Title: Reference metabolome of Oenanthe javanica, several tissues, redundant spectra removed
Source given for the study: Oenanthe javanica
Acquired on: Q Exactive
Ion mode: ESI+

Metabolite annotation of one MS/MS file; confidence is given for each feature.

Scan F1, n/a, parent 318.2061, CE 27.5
318.2064 100 precursor
300.1960 35 C19H26NO2+ (H2O lost)
290.2119 15 C18H28NO2+ (CO lost)
270.2791 28
256.2629 12
203.1437 10 C14H19O+
166.0863 15 C9H12NO2+
164.0706 15 C9H10NO2+
152.0705 26 C8H10NO2+
140.0705 13 C7H10NO2+
128.1434 58 C8H18N+
126.0551 71 C6H8NO2+
124.0761 10 C7H10NO+
122.0602 8 C7H8NO+
114.0552 8 C5H8NO2+
108.0448 7 C6H6NO+
107.0855 7 C8H11+
106.0653 9 C7H8N+
105.0701 9 C8H9+
96.0447 8 C5H6NO+
94.0654 12 C6H8N+
91.0548 11 C7H7+
88.0761 34 C4H10NO+
81.0704 8 C6H9+
80.0500 9 C5H6N+
79.0548 14 C6H7+
72.0451 38 C3H6NO+
70.0658 7 C4H8N+
69.0707 16 C5H9+
67.0548 8 C5H7+
60.0451 21 C2H6NO+
58.0658 7 C3H8N+
57.0707 13 C4H9+
56.0503 10 C3H6N+
55.0551 13 C4H7+
55.0187 22 C3H3O+
-> Composition C19H28NO3+; not identified further.

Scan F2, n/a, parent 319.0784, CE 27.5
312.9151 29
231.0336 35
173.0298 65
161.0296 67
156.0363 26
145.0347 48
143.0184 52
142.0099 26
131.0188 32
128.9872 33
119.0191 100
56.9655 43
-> Not annotated.

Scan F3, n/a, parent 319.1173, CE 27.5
319.1176 20 precursor
301.1067 5 C17H17O5+ (H2O lost)
273.1118 30 C16H17O4+ (CH2O2 lost)
259.0965 5 C15H15O4+ (C2H4O2 lost)
249.0749 10
243.0647 5 C14H11O4+ (C3H8O2 lost)
241.0861 10 C15H13O3+ (C2H6O3 lost)
237.0758 9 C12H13O5+ (C5H6O lost)
227.0703 5 C14H11O3+ (C3H8O3 lost)
226.0618 5
223.0597 21 C11H11O5+ (C6H8O lost)
219.0646 12 C12H11O4+
213.0902 7
210.0885 5
205.0493 13 C11H9O4+
198.0673 6
189.0544 12 C11H9O3+
183.0648 7 C9H11O4+
181.0648 9 C13H9O+
177.0545 7 C10H9O3+
161.0599 7 C10H9O2+
147.0803 10 C10H11O+
143.0852 4 C11H11+
137.0596 9 C8H9O2+
129.0697 4 C10H9+
119.0857 8 C9H11+
109.0649 4 C7H9O+
105.0700 6 C8H9+
95.0494 6 C6H7O+
93.0703 5 C7H9+
91.0548 12 C7H7+
81.0703 6 C6H9+
81.0341 100 C5H5O+
79.0547 5 C6H7+
67.0548 5 C5H7+
53.0394 38 C4H5+
-> Composition C17H19O6+; not identified further.

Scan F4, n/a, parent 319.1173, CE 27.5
319.1183 24 precursor
301.1065 5 C17H17O5+ (H2O lost)
287.0903 5
273.1118 33 C16H17O4+ (CH2O2 lost)
259.0962 5 C15H15O4+ (C2H4O2 lost)
249.0757 10 C13H13O5+ (C4H6O lost)
241.0858 9 C15H13O3+ (C2H6O3 lost)
237.0756 7 C12H13O5+ (C5H6O lost)
227.0703 6 C14H11O3+ (C3H8O3 lost)
223.0597 19 C11H11O5+ (C6H8O lost)
219.0651 11 C12H11O4+
213.0902 5
210.0879 5
205.0494 15 C11H9O4+
198.0670 7
189.0545 12 C11H9O3+
183.0650 7 C9H11O4+
181.0646 9 C13H9O+
177.0546 8 C10H9O3+
175.0753 5 C11H11O2+
161.0598 8 C10H9O2+
153.0695 5 C12H9+
147.0804 7 C10H11O+
137.0596 8 C8H9O2+
131.0493 5 C9H7O+
119.0858 6 C9H11+
115.0544 5 C9H7+
105.0704 6 C8H9+
95.0495 5 C6H7O+
93.0707 5 C7H9+
91.0547 10 C7H7+
81.0704 6 C6H9+
81.0341 100 C5H5O+
79.0549 6 C6H7+
69.0344 5 C4H5O+
53.0394 37 C4H5+
-> Composition C17H19O6+; not identified further.

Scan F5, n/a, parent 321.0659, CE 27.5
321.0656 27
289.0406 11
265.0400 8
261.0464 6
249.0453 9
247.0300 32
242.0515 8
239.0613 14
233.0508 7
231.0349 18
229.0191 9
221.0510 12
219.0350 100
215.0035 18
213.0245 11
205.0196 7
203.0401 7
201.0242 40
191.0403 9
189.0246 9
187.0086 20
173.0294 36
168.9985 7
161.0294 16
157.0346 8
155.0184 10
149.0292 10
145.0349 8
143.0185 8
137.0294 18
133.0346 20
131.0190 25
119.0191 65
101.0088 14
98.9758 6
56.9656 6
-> Unknown.

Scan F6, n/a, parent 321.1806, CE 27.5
229.1584 7 C16H21O+ (CH4N2O3 lost)
211.1483 6 C16H19+
166.0862 51 C9H12NO2+
165.0910 5 C10H13O2+
159.1168 6 C12H15+
157.1012 6 C12H13+
156.1021 14 C8H14NO2+
149.0958 6 C10H13O+
147.1166 7 C11H15+
145.1011 13 C11H13+
137.0960 6 C9H13O+
135.1167 5 C10H15+
133.1012 12 C10H13+
131.0857 14 C10H11+
128.1071 48 C7H14NO+
121.1012 11 C9H13+
120.0809 100 C8H10N+
119.0858 11 C9H11+
117.0698 7 C9H9+
109.1016 10 C8H13+
109.0651 6 C7H9O+
107.0859 15 C8H11+
105.0702 18 C8H9+
103.0543 7 C8H7+
97.0652 5 C6H9O+
95.0860 18 C7H11+
95.0494 10 C6H7O+
93.0703 17 C7H9+
91.0546 17 C7H7+
86.0970 99 C5H12N+
81.0705 19 C6H9+
79.0549 16 C6H7+
69.0706 13 C5H9+
67.0550 11 C5H7+
57.0342 7 C3H5O+
55.0550 6 C4H7+
-> Likely formula C17H24N2O4 ([M+H]+, ion C17H25N2O4+). Likely class: Carboxylic acids and derivatives.
Possible structures for C17H24N2O4 [M+H]+ (probability): CCC(C)C(NC(C)=O)C(=O)NC(Cc1ccccc1)C(=O)O (in silico): 0.11; CC(=O)NC(CC(C)C)C(=O)NC(Cc1ccccc1)C(=O)O: 0.06; none of these: 0.83

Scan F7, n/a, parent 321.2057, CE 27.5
321.2063 12 precursor
223.1326 9 C13H19O3+ (C6H10O lost)
201.1637 15 C15H21+
159.1168 13 C12H15+
149.0960 26 C10H13O+
147.1166 8 C11H15+
145.1011 22 C11H13+
143.0704 7 C7H11O3+
135.1168 10 C10H15+
133.1011 23 C10H13+
131.0855 28 C10H11+
121.1014 30 C9H13+
119.0857 21 C9H11+
119.0340 23 C4H7O4+
117.0700 15 C9H9+
109.1012 8 C8H13+
109.0648 5 C7H9O+
107.0858 40 C8H11+
107.0494 14 C7H7O+
105.0703 25 C8H9+
97.0652 6 C6H9O+
95.0860 20 C7H11+
95.0495 10 C6H7O+
93.0703 77 C7H9+
91.0547 52 C7H7+
83.0860 5 C6H11+
83.0497 13 C5H7O+
81.0705 33 C6H9+
79.0548 100 C6H7+
71.0496 6 C4H7O+
69.0706 21 C5H9+
67.0550 40 C5H7+
57.0343 25 C3H5O+
55.0550 20 C4H7+
55.0185 5 C3H3O+
53.0393 6 C4H5+
-> Composition C19H29O4+; not identified further.

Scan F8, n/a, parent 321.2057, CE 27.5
321.2057 44 precursor
207.1379 63 C13H19O2+
197.1172 4 C11H17O3+
191.1429 9 C13H19O+
189.1273 26 C13H17O+
175.1118 5 C12H15O+
157.1014 5 C12H13+
151.0753 100 C9H11O2+
149.0959 8 C10H13O+
147.1166 6 C11H15+
145.1013 9 C11H13+
137.0601 8 C8H9O2+
135.0804 11 C9H11O+
133.1011 8 C10H13+
131.0855 10 C10H11+
123.1170 5 C9H15+
123.0806 40 C8H11O+
121.1012 6 C9H13+
119.0858 13 C9H11+
117.0701 4 C9H9+
109.1013 11 C8H13+
109.0651 8 C7H9O+
107.0858 14 C8H11+
105.0702 16 C8H9+
97.0652 7 C6H9O+
95.0860 22 C7H11+
95.0495 6 C6H7O+
93.0703 12 C7H9+
91.0548 12 C7H7+
81.0704 17 C6H9+
79.0548 13 C6H7+
69.0706 8 C5H9+
67.0550 13 C5H7+
59.0499 4 C3H7O+
57.0343 8 C3H5O+
55.0550 6 C4H7+
-> Composition C19H29O4+; not identified further.
